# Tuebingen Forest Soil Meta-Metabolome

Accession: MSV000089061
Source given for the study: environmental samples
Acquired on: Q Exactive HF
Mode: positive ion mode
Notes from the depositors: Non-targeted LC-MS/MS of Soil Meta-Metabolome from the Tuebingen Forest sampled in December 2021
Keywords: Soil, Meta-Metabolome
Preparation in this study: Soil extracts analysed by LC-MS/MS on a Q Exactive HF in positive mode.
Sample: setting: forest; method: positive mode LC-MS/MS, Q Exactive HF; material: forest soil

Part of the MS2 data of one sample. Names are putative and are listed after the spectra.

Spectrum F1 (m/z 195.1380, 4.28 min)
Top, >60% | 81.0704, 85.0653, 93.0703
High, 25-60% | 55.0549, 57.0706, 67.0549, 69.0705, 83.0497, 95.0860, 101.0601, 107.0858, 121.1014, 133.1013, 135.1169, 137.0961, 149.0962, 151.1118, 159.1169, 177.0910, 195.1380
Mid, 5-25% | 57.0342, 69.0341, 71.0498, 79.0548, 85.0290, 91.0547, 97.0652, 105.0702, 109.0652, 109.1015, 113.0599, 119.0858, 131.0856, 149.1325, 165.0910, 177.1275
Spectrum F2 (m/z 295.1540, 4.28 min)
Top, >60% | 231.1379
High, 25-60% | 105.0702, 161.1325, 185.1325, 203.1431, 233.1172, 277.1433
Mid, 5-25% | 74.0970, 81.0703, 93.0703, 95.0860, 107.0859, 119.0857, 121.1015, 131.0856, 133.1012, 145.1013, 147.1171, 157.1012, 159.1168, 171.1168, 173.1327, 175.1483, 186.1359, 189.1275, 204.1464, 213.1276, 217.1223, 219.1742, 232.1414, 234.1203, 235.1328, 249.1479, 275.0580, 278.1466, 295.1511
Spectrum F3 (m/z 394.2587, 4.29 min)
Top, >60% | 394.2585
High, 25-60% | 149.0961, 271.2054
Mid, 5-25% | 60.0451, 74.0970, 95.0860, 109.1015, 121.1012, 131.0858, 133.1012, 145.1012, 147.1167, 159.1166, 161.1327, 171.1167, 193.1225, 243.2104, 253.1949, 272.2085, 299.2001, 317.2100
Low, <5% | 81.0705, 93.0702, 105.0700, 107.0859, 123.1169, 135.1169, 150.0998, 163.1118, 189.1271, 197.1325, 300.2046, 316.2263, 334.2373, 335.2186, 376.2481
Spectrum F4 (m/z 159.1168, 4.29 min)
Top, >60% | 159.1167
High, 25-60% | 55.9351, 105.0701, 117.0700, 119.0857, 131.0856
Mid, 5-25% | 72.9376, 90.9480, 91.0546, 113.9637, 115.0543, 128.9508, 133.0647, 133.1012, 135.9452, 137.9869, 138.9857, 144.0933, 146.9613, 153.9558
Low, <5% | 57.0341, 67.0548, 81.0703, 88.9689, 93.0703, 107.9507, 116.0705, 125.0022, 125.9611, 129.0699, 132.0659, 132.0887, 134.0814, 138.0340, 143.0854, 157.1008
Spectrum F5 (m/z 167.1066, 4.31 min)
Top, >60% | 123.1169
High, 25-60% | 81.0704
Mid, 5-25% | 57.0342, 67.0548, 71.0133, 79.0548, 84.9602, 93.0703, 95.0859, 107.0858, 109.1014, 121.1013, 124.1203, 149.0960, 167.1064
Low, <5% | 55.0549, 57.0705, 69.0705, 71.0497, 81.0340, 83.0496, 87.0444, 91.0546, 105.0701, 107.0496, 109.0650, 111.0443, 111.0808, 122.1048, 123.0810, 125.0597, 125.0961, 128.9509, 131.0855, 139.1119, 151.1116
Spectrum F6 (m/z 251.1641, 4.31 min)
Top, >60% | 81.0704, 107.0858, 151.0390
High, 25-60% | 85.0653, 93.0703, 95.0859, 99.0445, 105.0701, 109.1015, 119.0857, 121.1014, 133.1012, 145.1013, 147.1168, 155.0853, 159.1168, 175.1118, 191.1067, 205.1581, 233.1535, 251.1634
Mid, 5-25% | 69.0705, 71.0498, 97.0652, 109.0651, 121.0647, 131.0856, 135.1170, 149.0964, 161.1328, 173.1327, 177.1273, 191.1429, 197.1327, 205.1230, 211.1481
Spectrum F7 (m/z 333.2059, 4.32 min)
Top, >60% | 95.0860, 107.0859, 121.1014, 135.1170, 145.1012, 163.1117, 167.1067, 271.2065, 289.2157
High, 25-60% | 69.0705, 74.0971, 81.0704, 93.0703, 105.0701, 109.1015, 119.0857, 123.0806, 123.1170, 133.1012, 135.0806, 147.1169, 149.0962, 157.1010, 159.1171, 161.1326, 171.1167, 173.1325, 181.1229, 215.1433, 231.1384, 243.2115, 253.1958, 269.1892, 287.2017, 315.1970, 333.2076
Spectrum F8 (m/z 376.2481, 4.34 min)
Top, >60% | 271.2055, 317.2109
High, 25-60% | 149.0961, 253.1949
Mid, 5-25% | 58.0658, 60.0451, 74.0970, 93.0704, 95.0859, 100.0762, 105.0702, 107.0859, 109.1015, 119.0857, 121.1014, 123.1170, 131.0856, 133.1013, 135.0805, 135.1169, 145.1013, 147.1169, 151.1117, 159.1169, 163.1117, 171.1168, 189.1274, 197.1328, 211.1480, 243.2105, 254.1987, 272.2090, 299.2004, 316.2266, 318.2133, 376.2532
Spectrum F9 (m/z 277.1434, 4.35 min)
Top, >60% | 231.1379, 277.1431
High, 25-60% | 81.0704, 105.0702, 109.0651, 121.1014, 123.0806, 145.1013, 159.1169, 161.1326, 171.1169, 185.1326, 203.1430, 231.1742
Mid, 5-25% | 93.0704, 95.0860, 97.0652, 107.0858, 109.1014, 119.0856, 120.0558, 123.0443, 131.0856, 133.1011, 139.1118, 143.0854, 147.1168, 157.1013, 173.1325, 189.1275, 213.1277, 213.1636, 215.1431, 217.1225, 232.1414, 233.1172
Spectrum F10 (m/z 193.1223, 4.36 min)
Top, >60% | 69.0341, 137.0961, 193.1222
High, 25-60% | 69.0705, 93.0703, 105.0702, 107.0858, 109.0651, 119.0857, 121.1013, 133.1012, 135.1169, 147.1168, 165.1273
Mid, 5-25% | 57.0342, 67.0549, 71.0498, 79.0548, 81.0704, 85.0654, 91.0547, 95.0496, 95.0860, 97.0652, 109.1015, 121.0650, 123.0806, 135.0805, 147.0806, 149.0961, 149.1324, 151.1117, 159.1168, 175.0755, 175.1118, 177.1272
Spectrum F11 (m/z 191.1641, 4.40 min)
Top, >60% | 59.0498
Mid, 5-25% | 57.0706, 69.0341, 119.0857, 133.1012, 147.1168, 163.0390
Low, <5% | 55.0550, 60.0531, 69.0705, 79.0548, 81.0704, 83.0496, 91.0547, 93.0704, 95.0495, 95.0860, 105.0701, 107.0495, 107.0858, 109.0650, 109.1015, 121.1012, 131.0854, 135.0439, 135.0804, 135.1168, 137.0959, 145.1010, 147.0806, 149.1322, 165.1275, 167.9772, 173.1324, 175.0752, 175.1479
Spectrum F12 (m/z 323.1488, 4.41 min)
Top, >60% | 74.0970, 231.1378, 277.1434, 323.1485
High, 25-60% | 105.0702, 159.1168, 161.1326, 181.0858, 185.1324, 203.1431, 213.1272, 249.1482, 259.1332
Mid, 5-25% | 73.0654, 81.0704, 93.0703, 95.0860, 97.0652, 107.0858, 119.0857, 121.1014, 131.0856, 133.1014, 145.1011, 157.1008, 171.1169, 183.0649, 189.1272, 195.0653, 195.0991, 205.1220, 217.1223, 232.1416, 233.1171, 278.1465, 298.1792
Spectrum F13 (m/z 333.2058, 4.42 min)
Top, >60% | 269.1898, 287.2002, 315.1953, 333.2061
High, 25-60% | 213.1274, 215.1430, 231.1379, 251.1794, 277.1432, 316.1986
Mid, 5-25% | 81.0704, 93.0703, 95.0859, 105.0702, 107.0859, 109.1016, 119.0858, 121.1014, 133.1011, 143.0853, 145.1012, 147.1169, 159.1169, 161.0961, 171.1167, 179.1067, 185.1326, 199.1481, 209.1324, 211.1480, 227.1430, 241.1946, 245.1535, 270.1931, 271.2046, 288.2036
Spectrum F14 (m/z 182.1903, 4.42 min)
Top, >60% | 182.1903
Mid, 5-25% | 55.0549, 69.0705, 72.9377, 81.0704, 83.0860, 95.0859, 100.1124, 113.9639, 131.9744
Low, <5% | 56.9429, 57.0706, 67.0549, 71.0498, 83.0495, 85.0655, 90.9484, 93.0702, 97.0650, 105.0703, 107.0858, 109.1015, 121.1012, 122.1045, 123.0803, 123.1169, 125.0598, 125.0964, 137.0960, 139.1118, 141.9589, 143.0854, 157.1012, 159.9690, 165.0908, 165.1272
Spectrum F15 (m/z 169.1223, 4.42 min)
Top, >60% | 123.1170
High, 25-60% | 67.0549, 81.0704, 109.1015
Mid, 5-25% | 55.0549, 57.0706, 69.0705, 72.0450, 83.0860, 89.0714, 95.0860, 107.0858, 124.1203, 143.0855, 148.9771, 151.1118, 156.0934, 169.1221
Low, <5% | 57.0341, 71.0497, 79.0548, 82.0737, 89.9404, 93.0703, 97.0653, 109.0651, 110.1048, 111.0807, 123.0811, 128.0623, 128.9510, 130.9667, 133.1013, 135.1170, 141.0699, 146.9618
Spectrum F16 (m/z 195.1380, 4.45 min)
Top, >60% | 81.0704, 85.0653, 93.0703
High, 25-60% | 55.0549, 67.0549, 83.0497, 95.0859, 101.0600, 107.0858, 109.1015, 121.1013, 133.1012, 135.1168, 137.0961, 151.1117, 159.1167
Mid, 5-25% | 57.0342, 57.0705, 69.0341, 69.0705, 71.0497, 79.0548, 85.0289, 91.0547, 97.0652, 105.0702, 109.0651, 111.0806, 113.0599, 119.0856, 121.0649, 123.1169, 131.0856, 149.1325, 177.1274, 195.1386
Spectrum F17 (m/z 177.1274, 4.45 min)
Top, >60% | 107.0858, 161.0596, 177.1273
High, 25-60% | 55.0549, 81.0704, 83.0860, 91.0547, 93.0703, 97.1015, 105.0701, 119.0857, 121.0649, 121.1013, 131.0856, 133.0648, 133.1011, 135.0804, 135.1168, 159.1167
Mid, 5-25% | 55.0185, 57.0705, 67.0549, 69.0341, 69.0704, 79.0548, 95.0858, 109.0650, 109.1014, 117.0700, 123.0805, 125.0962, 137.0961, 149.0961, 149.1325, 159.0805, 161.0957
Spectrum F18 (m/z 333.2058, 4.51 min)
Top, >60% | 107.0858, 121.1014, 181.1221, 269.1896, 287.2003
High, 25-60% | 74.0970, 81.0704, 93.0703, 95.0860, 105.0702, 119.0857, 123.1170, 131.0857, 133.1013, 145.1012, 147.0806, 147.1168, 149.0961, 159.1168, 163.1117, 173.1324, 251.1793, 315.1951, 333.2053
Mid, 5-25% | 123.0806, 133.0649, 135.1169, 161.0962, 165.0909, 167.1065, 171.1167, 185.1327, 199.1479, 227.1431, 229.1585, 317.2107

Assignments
F1 (195.1380): Ion formula C12H19O2+; adduct and structure open.
Assigned peaks: m/z 55.0549 C4H7+ | m/z 57.0342 C3H5O+ | m/z 57.0706 C4H9+ | m/z 67.0549 C5H7+ | m/z 69.0341 C4H5O+ | m/z 69.0705 C5H9+ | m/z 71.0498 C4H7O+ | m/z 79.0548 C6H7+ | m/z 81.0704 C6H9+ | m/z 83.0497 C5H7O+ | m/z 85.0290 C4H5O2+ | m/z 85.0653 C5H9O+ | m/z 91.0547 C7H7+ | m/z 93.0703 C7H9+ | m/z 95.0860 C7H11+ | m/z 97.0652 C6H9O+ loss of C6H10O | m/z 101.0601 C5H9O2+ loss of C7H10 | m/z 105.0702 C8H9+ loss of C4H10O2 | m/z 107.0858 C8H11+ loss of C4H8O2 | m/z 109.0652 C7H9O+ loss of C5H10O | m/z 109.1015 C8H13+ loss of C4H6O2 | m/z 113.0599 C6H9O2+ loss of C6H10 | m/z 119.0858 C9H11+ loss of C3H8O2 | m/z 135.1169 C10H15+ loss of C2H4O2 | m/z 137.0961 C9H13O+ loss of C3H6O | m/z 149.0962 C10H13O+ loss of C2H6O | m/z 149.1325 C11H17+ loss of CH2O2 | m/z 151.1118 C10H15O+ loss of C2H4O | m/z 165.0910 C10H13O2+ loss of C2H6 | m/z 177.1275 C12H17O+ loss of H2O | m/z 195.1380 precursor
F2 (295.1540): Likely formula C16H22O5 ([M+H]+, ion C16H23O5+).
Assigned peaks: m/z 81.0703 C6H9+ | m/z 93.0703 C7H9+ | m/z 95.0860 C7H11+ | m/z 105.0702 C8H9+ | m/z 107.0859 C8H11+ | m/z 119.0857 C9H11+ | m/z 157.1012 C12H13+ | m/z 161.1325 C12H17+ | m/z 171.1168 C13H15+ | m/z 173.1327 C13H17+ | m/z 175.1483 C13H19+ | m/z 185.1325 C14H17+ | m/z 189.1275 C13H17O+ | m/z 203.1431 C14H19O+ loss of C2H4O4 | m/z 213.1276 C15H17O+ loss of CH6O4 | m/z 217.1223 C14H17O2+ loss of C2H6O3 | m/z 231.1379 C15H19O2+ loss of CH2O2 + H2O | m/z 233.1172 C14H17O3+ loss of C2H6O2 | m/z 235.1328 C14H19O3+ loss of C2H4O2 | m/z 249.1479 C15H21O3+ loss of CH2O2 | m/z 277.1433 C16H21O4+ loss of H2O | m/z 295.1511 precursor
F3 (394.2587): Ion formula C22H36NO5+; adduct and structure open. Class: Prenol lipids.
Assigned peaks: m/z 60.0451 C2H6NO+ | m/z 74.0970 C4H12N+ | m/z 81.0705 C6H9+ | m/z 93.0702 C7H9+ | m/z 95.0860 C7H11+ | m/z 105.0700 C8H9+ | m/z 107.0859 C8H11+ | m/z 109.1015 C8H13+ | m/z 123.1169 C9H15+ | m/z 135.1169 C10H15+ | m/z 149.0961 C10H13O+ | m/z 161.1327 C12H17+ | m/z 163.1118 C11H15O+ | m/z 171.1167 C13H15+ | m/z 189.1271 C13H17O+ | m/z 193.1225 C12H17O2+ | m/z 197.1325 C15H17+ | m/z 243.2104 C18H27+ | m/z 253.1949 C19H25+ | m/z 271.2054 C19H27O+ | m/z 299.2001 C20H27O2+ loss of C2H9NO3 | m/z 334.2373 C20H32NO3+ loss of C2H4O2 | m/z 376.2481 C22H34NO4+ loss of H2O | m/z 394.2585 precursor
F4 (159.1168): Ion formula C12H15+; adduct and structure open.
Assigned peaks: m/z 67.0548 C5H7+ loss of C7H8 | m/z 81.0703 C6H9+ loss of C6H6 | m/z 91.0546 C7H7+ loss of C5H8 | m/z 93.0703 C7H9+ loss of C5H6 | m/z 105.0701 C8H9+ loss of C4H6 | m/z 115.0543 C9H7+ loss of C3H8 | m/z 117.0700 C9H9+ loss of C3H6 | m/z 119.0857 C9H11+ loss of C3H4 | m/z 129.0699 C10H9+ loss of C2H6 | m/z 143.0854 C11H11+ loss of CH4 | m/z 144.0933 C11H12+•
F5 (167.1066): Ion formula C10H15O2+; adduct and structure open.
Assigned peaks: m/z 57.0342 C3H5O+ | m/z 67.0548 C5H7+ | m/z 71.0133 C3H3O2+ loss of C7H12 | m/z 79.0548 C6H7+ loss of C4H8O2 | m/z 81.0704 C6H9+ loss of C4H6O2 | m/z 83.0496 C5H7O+ loss of C5H8O | m/z 93.0703 C7H9+ loss of C3H6O2 | m/z 95.0859 C7H11+ loss of C3H4O2 | m/z 107.0858 C8H11+ loss of C2H4O2 | m/z 109.0650 C7H9O+ loss of C3H6O | m/z 109.1014 C8H13+ loss of C2H2O2 | m/z 123.1169 C9H15+ loss of CO2 | m/z 149.0960 C10H13O+ loss of H2O | m/z 167.1064 precursor
F6 (251.1641): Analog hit: 2-Methyl-6-methylidene-9-propan-2-yl-11-oxatricyclo[6.2.1.01,5]undecan-8-ol | C=C1CC2(O)OC3(CC2C(C)C)C(C)CCC13 | [M+H-H2O]+ | delta +31.9898 | +O2. Ion formula C15H23O3+. The formula is firmer than the structure.
Assigned peaks: m/z 69.0705 C5H9+ | m/z 71.0498 C4H7O+ | m/z 81.0704 C6H9+ | m/z 85.0653 C5H9O+ | m/z 93.0703 C7H9+ | m/z 95.0859 C7H11+ | m/z 97.0652 C6H9O+ | m/z 99.0445 C5H7O2+ | m/z 105.0701 C8H9+ | m/z 107.0858 C8H11+ | m/z 109.0651 C7H9O+ | m/z 109.1015 C8H13+ | m/z 119.0857 C9H11+ | m/z 121.0647 C8H9O+ | m/z 135.1170 C10H15+ | m/z 149.0964 C10H13O+ | m/z 161.1328 C12H17+ loss of C3H6O3 | m/z 173.1327 C13H17+ loss of C2H6O3 | m/z 177.1273 C12H17O+ loss of C3H6O2 | m/z 191.1067 C12H15O2+ loss of C3H8O | m/z 191.1429 C13H19O+ loss of C2H4O2 | m/z 205.1230 C13H17O2+ loss of C2H6O | m/z 233.1535 C15H21O2+ loss of H2O | m/z 251.1634 precursor
F7 (333.2059): Ion formula C20H29O4+; adduct and structure open.
Assigned peaks: m/z 69.0705 C5H9+ | m/z 81.0704 C6H9+ | m/z 93.0703 C7H9+ | m/z 95.0860 C7H11+ | m/z 105.0701 C8H9+ | m/z 107.0859 C8H11+ | m/z 109.1015 C8H13+ | m/z 119.0857 C9H11+ | m/z 123.0806 C8H11O+ | m/z 123.1170 C9H15+ | m/z 135.0806 C9H11O+ | m/z 135.1170 C10H15+ | m/z 149.0962 C10H13O+ | m/z 157.1010 C12H13+ | m/z 161.1326 C12H17+ | m/z 163.1117 C11H15O+ | m/z 167.1067 C10H15O2+ | m/z 171.1167 C13H15+ | m/z 173.1325 C13H17+ | m/z 181.1229 C11H17O2+ | m/z 215.1433 C15H19O+ | m/z 231.1384 C15H19O2+ | m/z 243.2115 C18H27+ loss of C2H2O4 | m/z 253.1958 C19H25+ loss of CH4O4 | m/z 271.2065 C19H27O+ loss of CH2O3 | m/z 287.2017 C19H27O2+ loss of CH2O2 | m/z 289.2157 C19H29O2+ loss of CO2 | m/z 333.2076 precursor
F8 (376.2481): Ion formula C22H34NO4+; adduct and structure open.
Assigned peaks: m/z 58.0658 C3H8N+ | m/z 60.0451 C2H6NO+ | m/z 74.0970 C4H12N+ | m/z 93.0704 C7H9+ | m/z 95.0859 C7H11+ | m/z 100.0762 C5H10NO+ | m/z 105.0702 C8H9+ | m/z 107.0859 C8H11+ | m/z 109.1015 C8H13+ | m/z 119.0857 C9H11+ | m/z 123.1170 C9H15+ | m/z 135.0805 C9H11O+ | m/z 135.1169 C10H15+ | m/z 149.0961 C10H13O+ | m/z 151.1117 C10H15O+ | m/z 163.1117 C11H15O+ | m/z 171.1168 C13H15+ | m/z 189.1274 C13H17O+ | m/z 197.1328 C15H17+ | m/z 211.1480 C16H19+ | m/z 243.2105 C18H27+ | m/z 253.1949 C19H25+ | m/z 271.2055 C19H27O+ | m/z 299.2004 C20H27O2+ loss of C2H7NO2 | m/z 316.2266 C20H30NO2+ loss of C2H4O2 | m/z 317.2109 C20H29O3+ loss of C2H5NO | m/z 376.2532 precursor
F9 (277.1434): Ion formula C16H21O4+; adduct and structure open.
Assigned peaks: m/z 81.0704 C6H9+ | m/z 93.0704 C7H9+ | m/z 95.0860 C7H11+ | m/z 97.0652 C6H9O+ | m/z 105.0702 C8H9+ | m/z 107.0858 C8H11+ | m/z 109.0651 C7H9O+ | m/z 109.1014 C8H13+ | m/z 119.0856 C9H11+ | m/z 123.0443 C7H7O2+ | m/z 123.0806 C8H11O+ | m/z 139.1118 C9H15O+ | m/z 143.0854 C11H11+ | m/z 157.1013 C12H13+ | m/z 161.1326 C12H17+ | m/z 171.1169 C13H15+ | m/z 173.1325 C13H17+ | m/z 185.1326 C14H17+ loss of C2H4O4 | m/z 189.1275 C13H17O+ loss of C3H4O3 | m/z 203.1430 C14H19O+ loss of C2H2O3 | m/z 213.1277 C15H17O+ loss of CH2O2 + H2O | m/z 215.1431 C15H19O+ loss of CH2O3 | m/z 217.1225 C14H17O2+ loss of C2H4O2 | m/z 231.1379 C15H19O2+ loss of CH2O2 | m/z 233.1172 C14H17O3+ loss of C2H4O | m/z 277.1431 precursor
F10 (193.1223): Ion formula C12H17O2+; adduct and structure open.
Assigned peaks: m/z 57.0342 C3H5O+ | m/z 67.0549 C5H7+ | m/z 69.0341 C4H5O+ | m/z 69.0705 C5H9+ | m/z 71.0498 C4H7O+ | m/z 79.0548 C6H7+ | m/z 81.0704 C6H9+ | m/z 85.0654 C5H9O+ | m/z 91.0547 C7H7+ | m/z 93.0703 C7H9+ | m/z 95.0496 C6H7O+ loss of C6H10O | m/z 95.0860 C7H11+ loss of C5H6O2 | m/z 97.0652 C6H9O+ loss of C6H8O | m/z 105.0702 C8H9+ loss of C4H8O2 | m/z 107.0858 C8H11+ loss of C4H6O2 | m/z 109.0651 C7H9O+ loss of C5H8O | m/z 109.1015 C8H13+ loss of C4H4O2 | m/z 119.0857 C9H11+ loss of C3H6O2 | m/z 121.0650 C8H9O+ loss of C4H8O | m/z 123.0806 C8H11O+ loss of C4H6O | m/z 135.0805 C9H11O+ loss of C3H6O | m/z 135.1169 C10H15+ loss of C2H2O2 | m/z 137.0961 C9H13O+ loss of C3H4O | m/z 147.0806 C10H11O+ loss of C2H6O | m/z 149.0961 C10H13O+ loss of C2H4O | m/z 149.1324 C11H17+ loss of CO2 | m/z 151.1117 C10H15O+ loss of C2H2O | m/z 165.1273 C11H17O+ loss of CO | m/z 175.1118 C12H15O+ loss of H2O | m/z 193.1222 precursor
F11 (191.1641): Likely formula C10H22O3 ([M+H]+, ion C10H23O3+).
Assigned peaks: m/z 57.0706 C4H9+ | m/z 59.0498 C3H7O+ | m/z 69.0341 C4H5O+ | m/z 93.0704 C7H9+ loss of C3H14O3 | m/z 107.0858 C8H11+ loss of C2H12O3
Structure candidates for C10H22O3 [M+H]+, most likely first: 3-(3-butoxypropoxy)propan-1-ol, CCCCOCCCOCCCO (in silico) 0.08 | 1-(1-butoxypropan-2-yloxy)propan-2-ol, CCCCOCC(C)OCC(C)O 0.07 | something else 0.85
F12 (323.1488): Likely formula C17H22O6 ([M+H]+, ion C17H23O6+).
Assigned peaks: m/z 73.0654 C4H9O+ | m/z 81.0704 C6H9+ | m/z 93.0703 C7H9+ | m/z 95.0860 C7H11+ | m/z 97.0652 C6H9O+ | m/z 105.0702 C8H9+ | m/z 107.0858 C8H11+ | m/z 119.0857 C9H11+ | m/z 157.1008 C12H13+ | m/z 161.1326 C12H17+ | m/z 171.1169 C13H15+ | m/z 181.0858 C10H13O3+ | m/z 183.0649 C9H11O4+ | m/z 185.1324 C14H17+ | m/z 189.1272 C13H17O+ | m/z 195.0653 C10H11O4+ | m/z 203.1431 C14H19O+ | m/z 205.1220 C13H17O2+ | m/z 213.1272 C15H17O+ | m/z 217.1223 C14H17O2+ | m/z 231.1378 C15H19O2+ loss of C2H4O4 | m/z 233.1171 C14H17O3+ loss of C3H6O3 | m/z 249.1482 C15H21O3+ loss of C2H2O3 | m/z 259.1332 C16H19O3+ loss of CH2O2 + H2O | m/z 277.1434 C16H21O4+ loss of CH2O2 | m/z 323.1485 precursor
F13 (333.2058): Ion formula C20H29O4+; adduct and structure open.
Assigned peaks: m/z 81.0704 C6H9+ | m/z 93.0703 C7H9+ | m/z 95.0859 C7H11+ | m/z 105.0702 C8H9+ | m/z 107.0859 C8H11+ | m/z 109.1016 C8H13+ | m/z 119.0858 C9H11+ | m/z 143.0853 C11H11+ | m/z 161.0961 C11H13O+ | m/z 171.1167 C13H15+ | m/z 179.1067 C11H15O2+ | m/z 185.1326 C14H17+ | m/z 199.1481 C15H19+ | m/z 211.1480 C16H19+ | m/z 213.1274 C15H17O+ | m/z 215.1430 C15H19O+ | m/z 227.1430 C16H19O+ | m/z 231.1379 C15H19O2+ | m/z 241.1946 C18H25+ loss of C2H4O4 | m/z 245.1535 C16H21O2+ loss of C4H8O2 | m/z 251.1794 C19H23+ loss of CH6O4 | m/z 269.1898 C19H25O+ loss of CH2O2 + H2O | m/z 277.1432 C16H21O4+ loss of C4H8 | m/z 287.2002 C19H27O2+ loss of CH2O2 | m/z 315.1953 C20H27O3+ loss of H2O | m/z 333.2061 precursor
F14 (182.1903): Ion formula C12H24N+; adduct and structure open.
Assigned peaks: m/z 55.0549 C4H7+ | m/z 57.0706 C4H9+ | m/z 67.0549 C5H7+ | m/z 69.0705 C5H9+ | m/z 81.0704 C6H9+ | m/z 83.0860 C6H11+ loss of C6H13N | m/z 93.0702 C7H9+ loss of C5H15N | m/z 95.0859 C7H11+ loss of C5H13N | m/z 100.1124 C6H14N+ loss of C6H10 | m/z 109.1015 C8H13+ loss of C4H11N | m/z 123.1169 C9H15+ loss of C3H9N | m/z 182.1903 precursor
F15 (169.1223): Likely formula C10H16O2 ([M+H]+, ion C10H17O2+).
Assigned peaks: m/z 55.0549 C4H7+ | m/z 57.0706 C4H9+ | m/z 67.0549 C5H7+ | m/z 69.0705 C5H9+ | m/z 71.0497 C4H7O+ loss of C6H10O | m/z 81.0704 C6H9+ loss of C4H8O2 | m/z 83.0860 C6H11+ loss of C4H6O2 | m/z 93.0703 C7H9+ loss of C3H8O2 | m/z 95.0860 C7H11+ loss of C3H6O2 | m/z 107.0858 C8H11+ loss of C2H6O2 | m/z 109.0651 C7H9O+ loss of C3H8O | m/z 109.1015 C8H13+ loss of C2H4O2 | m/z 123.1170 C9H15+ loss of CH2O2 | m/z 151.1118 C10H15O+ loss of H2O | m/z 169.1221 precursor
Structure candidates for C10H16O2 [M+H]+, most likely first: Geranic acid, CC(C)=CCCC(C)=CC(=O)O 0.11 | Chrysanthemic acid, CC(C)=CC1C(C(=O)O)C1(C)C 0.07 | CC1COC(=O)C2C(C)CCC12 0.06 | something else 0.76
F16 (195.1380): Ion formula C12H19O2+; adduct and structure open.
Assigned peaks: m/z 55.0549 C4H7+ | m/z 57.0342 C3H5O+ | m/z 57.0705 C4H9+ | m/z 67.0549 C5H7+ | m/z 69.0341 C4H5O+ | m/z 69.0705 C5H9+ | m/z 71.0497 C4H7O+ | m/z 79.0548 C6H7+ | m/z 81.0704 C6H9+ | m/z 83.0497 C5H7O+ | m/z 85.0289 C4H5O2+ | m/z 85.0653 C5H9O+ | m/z 91.0547 C7H7+ | m/z 93.0703 C7H9+ | m/z 95.0859 C7H11+ | m/z 97.0652 C6H9O+ loss of C6H10O | m/z 101.0600 C5H9O2+ loss of C7H10 | m/z 105.0702 C8H9+ loss of C4H10O2 | m/z 107.0858 C8H11+ loss of C4H8O2 | m/z 109.0651 C7H9O+ loss of C5H10O | m/z 109.1015 C8H13+ loss of C4H6O2 | m/z 111.0806 C7H11O+ loss of C5H8O | m/z 113.0599 C6H9O2+ loss of C6H10 | m/z 119.0856 C9H11+ loss of C3H8O2 | m/z 121.0649 C8H9O+ loss of C4H10O | m/z 123.1169 C9H15+ loss of C3H4O2 | m/z 135.1168 C10H15+ loss of C2H4O2 | m/z 137.0961 C9H13O+ loss of C3H6O | m/z 149.1325 C11H17+ loss of CH2O2 | m/z 151.1117 C10H15O+ loss of C2H4O | m/z 177.1274 C12H17O+ loss of H2O | m/z 195.1386 precursor
F17 (177.1274): Ion formula C12H17O+; adduct and structure open.
Assigned peaks: m/z 55.0185 C3H3O+ | m/z 55.0549 C4H7+ | m/z 57.0705 C4H9+ | m/z 67.0549 C5H7+ | m/z 69.0341 C4H5O+ | m/z 69.0704 C5H9+ | m/z 79.0548 C6H7+ loss of C6H10O | m/z 81.0704 C6H9+ loss of C6H8O | m/z 83.0860 C6H11+ loss of C6H6O | m/z 91.0547 C7H7+ loss of C5H10O | m/z 93.0703 C7H9+ loss of C5H8O | m/z 95.0858 C7H11+ loss of C5H6O | m/z 97.1015 C7H13+ loss of C5H4O | m/z 105.0701 C8H9+ loss of C4H8O | m/z 107.0858 C8H11+ loss of C4H6O | m/z 109.0650 C7H9O+ loss of C5H8 | m/z 109.1014 C8H13+ loss of C4H4O | m/z 117.0700 C9H9+ loss of C3H8O | m/z 119.0857 C9H11+ loss of C3H6O | m/z 121.0649 C8H9O+ loss of C4H8 | m/z 123.0805 C8H11O+ loss of C4H6 | m/z 125.0962 C8H13O+ loss of C4H4 | m/z 133.0648 C9H9O+ loss of C3H8 | m/z 135.0804 C9H11O+ loss of C3H6 | m/z 135.1168 C10H15+ loss of C2H2O | m/z 137.0961 C9H13O+ loss of C3H4 | m/z 149.0961 C10H13O+ loss of C2H4 | m/z 149.1325 C11H17+ loss of CO | m/z 161.0957 C11H13O+ loss of CH4 | m/z 177.1273 precursor
F18 (333.2058): Ion formula C20H29O4+; adduct and structure open.
Assigned peaks: m/z 81.0704 C6H9+ | m/z 93.0703 C7H9+ | m/z 95.0860 C7H11+ | m/z 105.0702 C8H9+ | m/z 107.0858 C8H11+ | m/z 119.0857 C9H11+ | m/z 123.0806 C8H11O+ | m/z 123.1170 C9H15+ | m/z 133.0649 C9H9O+ | m/z 135.1169 C10H15+ | m/z 147.0806 C10H11O+ | m/z 149.0961 C10H13O+ | m/z 161.0962 C11H13O+ | m/z 163.1117 C11H15O+ | m/z 165.0909 C10H13O2+ | m/z 167.1065 C10H15O2+ | m/z 171.1167 C13H15+ | m/z 173.1324 C13H17+ | m/z 181.1221 C11H17O2+ | m/z 185.1327 C14H17+ | m/z 199.1479 C15H19+ | m/z 227.1431 C16H19O+ | m/z 229.1585 C16H21O+ | m/z 251.1793 C19H23+ loss of CH6O4 | m/z 269.1896 C19H25O+ loss of CH2O2 + H2O | m/z 287.2003 C19H27O2+ loss of CH2O2 | m/z 315.1951 C20H27O3+ loss of H2O | m/z 333.2053 precursor
